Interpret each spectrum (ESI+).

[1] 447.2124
447.2117; 999 [C23H31N2O7+ precursor] | 134.0608; 885 [C8H8NO+] | 152.1063; 298 [C9H14NO+] | 135.0624; 174 | 121.0644; 145 [C8H9O+] | 296.1140; 122 [C14H18NO6+] | 116.0500; 74 [C8H6N+] | 283.0769; 62 | 121.0288; 53 [C7H5O2+] | 152.0713; 41 [C8H10NO2+]
Identity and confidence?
Ion C23H31N2O7+, likely [M+H]+ of C23H30N2O7; structure open. Estimated probability 0.95. Eluted at 161 s.
Ranked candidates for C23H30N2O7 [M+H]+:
CNCCc1ccc(OC2OC(COC(=O)c3ccccc3NC)C(O)C(O)C2O)cc1 (in silico), p=0.18
other, p=0.82

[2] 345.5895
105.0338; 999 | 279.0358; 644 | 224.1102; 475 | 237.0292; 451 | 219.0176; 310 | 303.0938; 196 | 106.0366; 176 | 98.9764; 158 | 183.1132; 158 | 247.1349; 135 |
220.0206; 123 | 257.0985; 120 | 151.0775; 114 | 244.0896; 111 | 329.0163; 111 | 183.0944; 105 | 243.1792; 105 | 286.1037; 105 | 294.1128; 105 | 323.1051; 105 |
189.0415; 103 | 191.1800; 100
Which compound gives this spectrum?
No confident match or formula. Eluted at 164 s.

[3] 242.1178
105.0339; 999 [C7H5O+] | 224.1074; 831 [C15H14NO+] | 189.0504; 229 | 231.0660; 164 | 177.0075; 159 | 106.0348; 95 | 187.0350; 82 | 232.9175; 77 | 183.0780; 70 | 131.0494; 68 [C9H7O+] |
149.0678; 68 | 202.0565; 68 | 142.0786; 66 | 188.0674; 66 | 215.9823; 66 | 227.0740; 66 | 115.0538; 64 [C9H7+] | 191.0264; 64 | 213.1360; 64 | 195.0146; 59 |
158.9942; 57 | 207.1007; 57
Which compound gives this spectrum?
Ion C15H16NO2+, likely [M+H]+ of C15H15NO2; structure open. Estimated probability 0.97. Eluted at 164 s.
Ranked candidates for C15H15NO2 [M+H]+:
Mefenamic acid, Cc1cccc(Nc2ccccc2C(=O)O)c1C, p=0.25
Benzamide, N-[(2S)-2-hydroxy-2-phenylethyl]-, O=C(NCC(O)c1ccccc1)c1ccccc1, p=0.05
3-benzoyl-2-ethyl-1,2-dihydroazepin-5-one, CCC1NC=CC(=O)C=C1C(=O)c1ccccc1, p=0.05
N-(4-ethoxyphenyl)benzamide, CCOc1ccc(NC(=O)c2ccccc2)cc1, p=0.04
other, p=0.61

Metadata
Species: Citrus sinensis
Instrument: maXis 4G
Preparation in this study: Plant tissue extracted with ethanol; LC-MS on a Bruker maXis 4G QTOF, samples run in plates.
Strain: Valencia
Hlb disease rating: 5
Genotype: rootstock: Swingle
Material: Leaf
Title: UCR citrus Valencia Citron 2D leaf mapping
